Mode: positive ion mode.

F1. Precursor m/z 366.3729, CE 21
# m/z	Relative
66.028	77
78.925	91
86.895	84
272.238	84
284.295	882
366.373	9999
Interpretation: The ion is C24H48NO+. tR 16.2 min.
Ranked candidates for C24H47NO [M+H]+: N-cyclohexyloctadecanamide, CCCCCCCCCCCCCCCCCC(=O)NC1CCCCC1 (0.12); other (0.88)
Peak formulas, by exact mass: 284.295 = C18H38NO+; 366.373 = C24H48NO+ precursor

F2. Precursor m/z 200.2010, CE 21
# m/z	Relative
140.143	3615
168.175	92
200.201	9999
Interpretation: The ion is C12H26NO+. tR 16.2 min.
Peak formulas, by exact mass: 140.143 = C9H18N+; 200.201 = C12H26NO+ precursor

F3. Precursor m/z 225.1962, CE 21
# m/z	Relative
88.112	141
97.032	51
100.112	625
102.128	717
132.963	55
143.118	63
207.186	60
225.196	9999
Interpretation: Dicyclohexylurea, O=C(NC1CCCCC1)NC1CCCCC1; C13H24N2O, [M+H]+. No standard was run. tR 16.2 min.
Ranked candidates for C13H24N2O [M+H]+: Dicyclohexylurea, O=C(NC1CCCCC1)NC1CCCCC1 (0.92); other (0.08)
Peak formulas, by exact mass: 88.112 = C5H14N+; 100.112 = C6H14N+; 102.128 = C6H16N+; 143.118 = C7H15N2O+; 207.186 = C13H23N2+; 225.196 = C13H25N2O+ precursor

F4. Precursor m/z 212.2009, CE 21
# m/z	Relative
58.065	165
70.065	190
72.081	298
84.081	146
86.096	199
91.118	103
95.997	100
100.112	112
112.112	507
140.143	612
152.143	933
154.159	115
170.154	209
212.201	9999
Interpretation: The ion is C13H26NO+. tR 16.2 min.
Peak formulas, by exact mass: 58.065 = C3H8N+; 70.065 = C4H8N+; 72.081 = C4H10N+; 84.081 = C5H10N+; 86.096 = C5H12N+; 100.112 = C6H14N+; 112.112 = C7H14N+; 140.143 = C9H18N+; 152.143 = C10H18N+; 154.159 = C10H20N+; 170.154 = C10H20NO+; 212.201 = C13H26NO+ precursor

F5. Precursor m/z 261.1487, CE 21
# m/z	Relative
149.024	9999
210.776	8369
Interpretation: The ion is C16H21O3+. Another ion of the same compound would help confirm this. tR 16.2 min.
Peak formulas, by exact mass: 149.024 = C8H5O3+

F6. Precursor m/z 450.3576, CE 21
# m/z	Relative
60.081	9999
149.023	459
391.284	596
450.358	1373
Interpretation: The ion is C27H48NO4+. tR 16.2 min.
Peak formulas, by exact mass: 60.081 = C3H10N+; 149.023 = C8H5O3+; 391.284 = C24H39O4+; 450.358 = C27H48NO4+ precursor

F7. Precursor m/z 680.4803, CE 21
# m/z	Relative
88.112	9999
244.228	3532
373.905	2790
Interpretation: The ion is C42H67NO4P+. Another ion of the same compound would help confirm this. tR 16.3 min.

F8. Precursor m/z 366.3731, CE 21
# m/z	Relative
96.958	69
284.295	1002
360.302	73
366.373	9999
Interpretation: The ion is C24H48NO+. tR 16.3 min.
Ranked candidates for C24H47NO [M+H]+: N-cyclohexyloctadecanamide, CCCCCCCCCCCCCCCCCC(=O)NC1CCCCC1 (0.11); other (0.89)
Peak formulas, by exact mass: 284.295 = C18H38NO+; 366.373 = C24H48NO+ precursor

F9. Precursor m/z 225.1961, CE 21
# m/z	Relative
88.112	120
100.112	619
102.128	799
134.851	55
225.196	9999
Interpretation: Dicyclohexylurea, O=C(NC1CCCCC1)NC1CCCCC1; C13H24N2O, [M+H]+. No standard was run. tR 16.3 min.
Ranked candidates for C13H24N2O [M+H]+: Dicyclohexylurea, O=C(NC1CCCCC1)NC1CCCCC1 (0.92); other (0.08)
Peak formulas, by exact mass: 88.112 = C5H14N+; 100.112 = C6H14N+; 102.128 = C6H16N+; 225.196 = C13H25N2O+ precursor

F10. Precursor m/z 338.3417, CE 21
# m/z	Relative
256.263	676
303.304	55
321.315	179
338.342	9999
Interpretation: The ion is C22H44NO+. tR 16.3 min.
Peak formulas, by exact mass: 256.263 = C16H34NO+; 303.304 = C22H39+; 321.315 = C22H41O+; 338.342 = C22H44NO+ precursor

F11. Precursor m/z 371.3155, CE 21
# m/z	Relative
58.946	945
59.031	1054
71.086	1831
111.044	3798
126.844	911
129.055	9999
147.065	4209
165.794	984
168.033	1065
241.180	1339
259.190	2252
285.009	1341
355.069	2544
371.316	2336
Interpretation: Likely formula C22H42O4 ([M+H]+, ion C22H43O4+). Class: Fatty Acyls. tR 16.3 min.
Ranked candidates for C22H42O4 [M+H]+: Di(2-ethylhexyl) adipate, CCCCC(CC)COC(=O)CCCCC(=O)OCC(CC)CCCC (0.30); bis(2,2,4-trimethylpentyl) hexanedioate, CC(C)CC(C)(C)COC(=O)CCCCC(=O)OCC(C)(C)CC(C)C (0.05); Dioctyl adipate, CCCCCCCCOC(=O)CCCCC(=O)OCCCCCCCC (0.04); other (0.61)
Peak formulas, by exact mass: 71.086 = C5H11+; 111.044 = C6H7O2+; 129.055 = C6H9O3+; 147.065 = C6H11O4+; 241.180 = C14H25O3+; 259.190 = C14H27O4+; 371.316 = C22H43O4+ precursor

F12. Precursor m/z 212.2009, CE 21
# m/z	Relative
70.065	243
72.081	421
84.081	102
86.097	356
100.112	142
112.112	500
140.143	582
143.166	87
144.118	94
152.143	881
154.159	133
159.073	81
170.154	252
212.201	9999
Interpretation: The ion is C13H26NO+. tR 16.3 min.
Peak formulas, by exact mass: 70.065 = C4H8N+; 72.081 = C4H10N+; 84.081 = C5H10N+; 86.097 = C5H12N+; 100.112 = C6H14N+; 112.112 = C7H14N+; 140.143 = C9H18N+; 152.143 = C10H18N+; 154.159 = C10H20N+; 170.154 = C10H20NO+; 212.201 = C13H26NO+ precursor

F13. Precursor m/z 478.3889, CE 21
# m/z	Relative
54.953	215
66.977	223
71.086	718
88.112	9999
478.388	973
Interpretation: The ion is C29H52NO4+. tR 16.4 min.
Peak formulas, by exact mass: 71.086 = C5H11+; 88.112 = C5H14N+; 478.388 = C29H52NO4+ precursor

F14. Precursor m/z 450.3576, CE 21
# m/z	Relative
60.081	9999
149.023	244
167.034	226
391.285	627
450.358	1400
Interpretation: The ion is C27H48NO4+. tR 16.4 min.
Peak formulas, by exact mass: 60.081 = C3H10N+; 391.285 = C24H39O4+; 450.358 = C27H48NO4+ precursor

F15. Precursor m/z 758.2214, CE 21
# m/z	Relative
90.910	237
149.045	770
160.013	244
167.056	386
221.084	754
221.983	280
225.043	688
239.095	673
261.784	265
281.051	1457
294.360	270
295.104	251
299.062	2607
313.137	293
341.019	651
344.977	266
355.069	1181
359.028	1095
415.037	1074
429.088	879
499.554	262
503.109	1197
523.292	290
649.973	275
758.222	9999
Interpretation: No confident match or formula. tR 16.4 min.

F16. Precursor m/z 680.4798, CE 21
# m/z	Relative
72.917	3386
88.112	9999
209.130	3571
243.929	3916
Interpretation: The ion is C42H67NO4P+. Another ion of the same compound would help confirm this. tR 16.4 min.
Peak formulas, by exact mass: 209.130 = C9H22O3P+

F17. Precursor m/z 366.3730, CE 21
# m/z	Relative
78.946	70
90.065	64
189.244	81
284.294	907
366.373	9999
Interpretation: The ion is C24H48NO+. tR 16.4 min.
Ranked candidates for C24H47NO [M+H]+: N-cyclohexyloctadecanamide, CCCCCCCCCCCCCCCCCC(=O)NC1CCCCC1 (0.14); other (0.86)
Peak formulas, by exact mass: 284.294 = C18H38NO+; 366.373 = C24H48NO+ precursor

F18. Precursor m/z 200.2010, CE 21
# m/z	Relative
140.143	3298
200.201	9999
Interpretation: The ion is C12H26NO+. tR 16.4 min.
Peak formulas, by exact mass: 140.143 = C9H18N+; 200.201 = C12H26NO+ precursor

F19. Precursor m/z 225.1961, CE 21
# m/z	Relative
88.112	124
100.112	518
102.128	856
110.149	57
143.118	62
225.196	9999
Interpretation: Dicyclohexylurea, O=C(NC1CCCCC1)NC1CCCCC1; C13H24N2O, [M+H]+. No standard was run. tR 16.5 min.
Ranked candidates for C13H24N2O [M+H]+: Dicyclohexylurea, O=C(NC1CCCCC1)NC1CCCCC1 (0.92); other (0.08)
Peak formulas, by exact mass: 88.112 = C5H14N+; 100.112 = C6H14N+; 102.128 = C6H16N+; 143.118 = C7H15N2O+; 225.196 = C13H25N2O+ precursor

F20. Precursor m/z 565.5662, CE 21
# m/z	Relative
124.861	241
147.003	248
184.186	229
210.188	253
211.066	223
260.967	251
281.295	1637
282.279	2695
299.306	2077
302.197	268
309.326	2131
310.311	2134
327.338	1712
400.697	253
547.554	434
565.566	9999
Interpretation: The ion is C36H73N2O2+. tR 16.5 min.
Peak formulas, by exact mass: 281.295 = C18H37N2+; 282.279 = C18H36NO+; 299.306 = C18H39N2O+; 309.326 = C20H41N2+; 310.311 = C20H40NO+; 327.338 = C20H43N2O+; 565.566 = C36H73N2O2+ precursor

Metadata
Organism: Homo sapiens; human cytomegalovirus
Instrument: Thermo Orbitrap Exploris 240
Study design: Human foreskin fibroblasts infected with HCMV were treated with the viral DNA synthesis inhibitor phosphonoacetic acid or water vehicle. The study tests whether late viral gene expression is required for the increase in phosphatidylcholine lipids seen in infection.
Method: positive mode, reversed phase C18
Strain: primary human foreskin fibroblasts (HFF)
Material: cultured primary fibroblast cells
Dose: 100 ug/mL
Treatment: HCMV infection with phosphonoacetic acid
Time: 72 hours post infection
Title: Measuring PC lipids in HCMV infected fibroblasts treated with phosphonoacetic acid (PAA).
